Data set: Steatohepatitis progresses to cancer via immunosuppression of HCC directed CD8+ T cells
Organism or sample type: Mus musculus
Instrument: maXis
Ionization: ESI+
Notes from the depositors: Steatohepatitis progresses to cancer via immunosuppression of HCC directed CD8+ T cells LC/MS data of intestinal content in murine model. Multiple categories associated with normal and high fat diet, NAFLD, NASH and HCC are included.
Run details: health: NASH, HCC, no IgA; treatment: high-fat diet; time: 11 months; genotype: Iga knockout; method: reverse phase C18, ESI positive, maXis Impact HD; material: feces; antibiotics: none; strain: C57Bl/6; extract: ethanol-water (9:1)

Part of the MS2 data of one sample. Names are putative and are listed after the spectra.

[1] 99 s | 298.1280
abundant, >25% at m/z 234.1112 [C13H16NO3+] 262.1070 [C14H16NO4+] 280.1169 [C14H18NO5+] 298.1283 [precursor].
less abundant, 5-25% at m/z 120.0795 [C8H10N+] 131.0544 132.0792 [C9H10N+] 216.0998 [C13H14NO2+] 235.1139 252.1217 [C13H18NO4+] 281.1191.
low abundance, <5% at m/z 144.0789 166.0822 263.1115.
[2] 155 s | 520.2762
abundant, >25% at m/z 120.0788 203.1018 [C8H15N2O4+] 350.1719 [C22H24NO3+] 520.2755 [precursor].
less abundant, 5-25% at m/z 143.1166 [C7H15N2O+] 171.1107 204.1036 217.1326 [C13H17N2O+] 318.1125 318.1827 [C22H24NO+] 389.1475.
low abundance, <5% at m/z 104.0509 187.0696 [C7H11N2O4+] 517.2910.
[3] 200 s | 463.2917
abundant, >25% at m/z 86.0938 120.0796 [C8H10N+] 199.1799 [C11H23N2O+] 227.1749 [C12H23N2O2+] 237.1231 [C12H17N2O3+] 463.2906 [precursor].
less abundant, 5-25% at m/z 87.0976 116.0682 121.0825 129.1008 [C6H13N2O+] 136.0722 158.0909 [C6H12N3O2+] 159.0911 [C10H11N2+] 200.1359 200.1818 201.1216 [C9H17N2O3+] 229.1224 [C15H17O2+] 229.1535 [C11H21N2O3+] 233.1624 [C14H21N2O+] 238.1288 261.1591 [C15H21N2O2+] 359.1349 374.2435 441.1044 455.7571 460.7536 461.2594 461.7441.
[4] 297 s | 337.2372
abundant, >25% at m/z 301.2168 [C20H29O2+] 302.2232 [C20H30O2+•] 319.2259 [C20H31O3+].
less abundant, 5-25% at m/z 79.0519 111.1156 [C8H15+] 119.0819 131.0840 [C10H11+] 135.1165 [C10H15+] 143.0821 147.1192 150.1060 161.0937 161.1348 171.1130 175.1130 183.1143 185.1298 259.2060 [C18H27O+] 265.2166 [C17H29O2+] 273.2252 276.2063 [C18H28O2+•] 283.2020 320.2272 321.2320 335.2256 335.2511 335.6855 337.2421.
[5] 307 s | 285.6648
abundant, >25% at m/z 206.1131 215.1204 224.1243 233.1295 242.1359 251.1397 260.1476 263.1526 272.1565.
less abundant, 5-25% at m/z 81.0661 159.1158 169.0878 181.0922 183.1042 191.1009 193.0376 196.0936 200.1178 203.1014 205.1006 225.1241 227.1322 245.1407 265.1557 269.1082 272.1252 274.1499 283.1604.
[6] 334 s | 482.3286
abundant, >25% at m/z 75.0227 92.0498 [C6H6N+] 335.1876 353.2001 [C19H31NO3S+•] 446.3112 464.3175 [C27H46NO3S+] 480.3150 482.3285 [precursor].
less abundant, 5-25% at m/z 119.0821 159.1163 [C12H15+] 199.1470 [C15H19+] 227.1395 266.1644 307.2361 317.1777 [C16H29O4S+] 318.1836 336.1961 [C19H30NO2S+] 337.2488 354.2055 358.2010 [C18H32NO4S+] 371.2101 [C19H33NO4S+•] 428.2964 [C27H42NOS+] 429.2914 434.3246 [C26H44NO4+] 447.3098 462.3083 465.3247 [C27H47NO3S+•] 466.3245.
[7] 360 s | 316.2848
abundant, >25% at m/z 280.2630 [C18H34NO+].
less abundant, 5-25% at m/z 85.1000 [C6H13+] 86.0950 93.0664 94.0603 143.9966 149.1306 166.9866 199.1692 [C12H23O2+] 224.0564 240.2168 250.2383 251.1921 251.2520 256.1055 256.1490 257.1454 260.2304 278.2480 279.2591 281.2568 282.2652 284.1048 293.1944 297.1996 298.2732 [C18H36NO2+] 307.2313 316.2820 [precursor].
[8] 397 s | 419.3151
abundant, >25% at m/z 159.1163 [C12H15+] 337.2527 [C24H33O+] 383.2935 [C26H39O2+] 384.2998 401.3057 [C26H41O3+].
less abundant, 5-25% at m/z 119.0837 121.1001 [C9H13+] 129.0895 131.0836 133.0992 135.1157 [C10H15+] 145.1017 147.1121 161.1317 [C12H17+] 171.1165 [C13H15+] 173.1293 175.1425 177.1257 185.1316 [C14H17+] 199.1477 [C15H19+] 213.1644 221.1502 227.1433 [C16H19O+] 319.2387 338.2552 355.2621 [C24H35O2+] 371.2950 402.3085.
[9] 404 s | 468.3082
abundant, >25% at m/z 184.0722 [C5H15NO4P+] 468.3082 [precursor].
less abundant, 5-25% at m/z 104.1043.
low abundance, <5% at m/z 124.9978 185.0758 285.2406 [C17H33O3+] 450.2980 [C22H45NO6P+].
[10] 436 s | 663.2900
abundant, >25% at m/z 337.2737.
less abundant, 5-25% at m/z 155.0095 229.0472 247.0569 338.2757 473.2636 645.2759 [C34H40F3N2O7+] 663.2982.
[11] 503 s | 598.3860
abundant, >25% at m/z 184.0725 [C5H15NO4P+] 341.3049 [C21H41O3+] 598.3856 [precursor].
less abundant, 5-25% at m/z 104.1058 [C5H14NO+] 155.0076 342.3061 583.3195.
[12] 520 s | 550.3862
abundant, >25% at m/z 184.0723 [C5H15NO4P+] 550.3862 [precursor].
less abundant, 5-25% at m/z 104.1046 124.9988 [C2H6O4P+].
low abundance, <5% at m/z 185.0754 367.3220 532.3757 [C28H55NO6P+].
[13] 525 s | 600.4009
abundant, >25% at m/z 184.0721 [C5H15NO4P+] 600.4017 [precursor].
less abundant, 5-25% at m/z 104.1045 124.9999 [C2H6O4P+] 582.3948 583.4013 597.3583 598.3786.
low abundance, <5% at m/z 341.2981 375.2504 [C23H35O4+] 597.4010.
[14] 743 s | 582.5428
abundant, >25% at m/z 264.2685 [C18H34N+] 564.5345 [C36H70NO3+] 565.5375.
less abundant, 5-25% at m/z 121.0986 252.2668 [C17H34N+] 265.2708 282.2763 [C18H36NO+] 528.5114 [C36H66NO+] 546.5229 [C36H68NO2+] 562.4938 566.5444.
low abundance, <5% at m/z 283.2821.

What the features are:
1 (298.1280): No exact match. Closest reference: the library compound, O=CC(NC(Cc1ccccc1)C(=O)O)C(O)C(O)C(O)CO ([M+H]+ 328.1391), shifted by -30.0106 (-CH2O). Likely C14H19NO6, observed as [M+H]+. The formula is firmer than the structure.
2 (520.2762): Ion C25H38N5O7+, likely [M+H]+ of C25H37N5O7; structure open. Likely class: Polypeptides.
3 (463.2917): Ion C24H39N4O5+, likely [M+H]+ of C24H38N4O5; structure open. Likely class: Polypeptides.
4 (337.2372): Composition C20H33O4+; not identified further.
Chance of each structure for C20H32O4 [M+H]+: PGB1, CCCCCC(O)C=CC1=C(CCCCCCC(=O)O)C(=O)CC1, p=0.07; Prostaglandin F2-alpha 1,11-lactone, CCCCCC(O)C=CC1C2CC(O)C1CC=CCCCC(=O)O2, p=0.04; none of these, p=0.89
5 (285.6648): Unassigned.
6 (482.3286): Ion C27H48NO4S+, likely [M+H]+ of C27H47NO4S; structure open. Likely class: Steroids and steroid derivatives.
Chance of each structure for C27H47NO4S [M+H]+: CSCCNC(=O)CCC(C)C1CCC2C3C(O)C(O)C4CC(O)CCC4(C)C3CCC12C, p=0.26; CSCCNC(=O)CCC(C)C1CCC2C3C(O)CC4CC(O)CCC4(C)C3CC(O)C12C, p=0.11; CSCCNC1CCC2(C)C(C1)CC(O)C1C2CC(O)C2(C)C(C(C)CCC(=O)O)CCC12, p=0.07; none of these, p=0.56
7 (316.2848): Composition C18H38NO3+; not identified further.
Chance of each structure: FA 18:1+1O, CCCCCCCCC1OC1CCCCCCCC(=O)O as [M+NH4]+, p=0.11; CCCCCCCCCCCCCC(O)CC(=O)NCCO as [M+H]+ (in silico), p=0.04; none of these, p=0.85
8 (419.3151): Level 3: related to the [M+H]+ ion of a known compound, CC(CCC(=O)OCCCO)C1CCC2C3C(=O)CC4CC(O)CCC4(C)C3CCC12C, with -CH2O (-30.0106 Da). Likely C26H42O4, observed as [M+H]+. Treat the relationship as a lead only.
9 (468.3082): C22H46NO7P, seen as [M+H]+: LPC 14:0. Belongs to lysophosphatidylcholine.
10 (663.2900): Level 4: C34H41F3N2O8 | [M+H]+.
11 (598.3860): Fragments are those of a lysophosphatidylcholine. Mass fits LPC 24:5, C32H56NO7P, as [M+H]+.
12 (550.3862): [M+H]+ of LPC 20:1, C28H56NO7P.
13 (600.4009): Ion C32H59NO7P+, likely [M+H]+ of C32H58NO7P; structure open. Likely class: Glycerophospholipids.
14 (582.5428): Ion C36H72NO4+, likely [M+H]+ of C36H71NO4; structure open. Likely class: Sphingolipids.
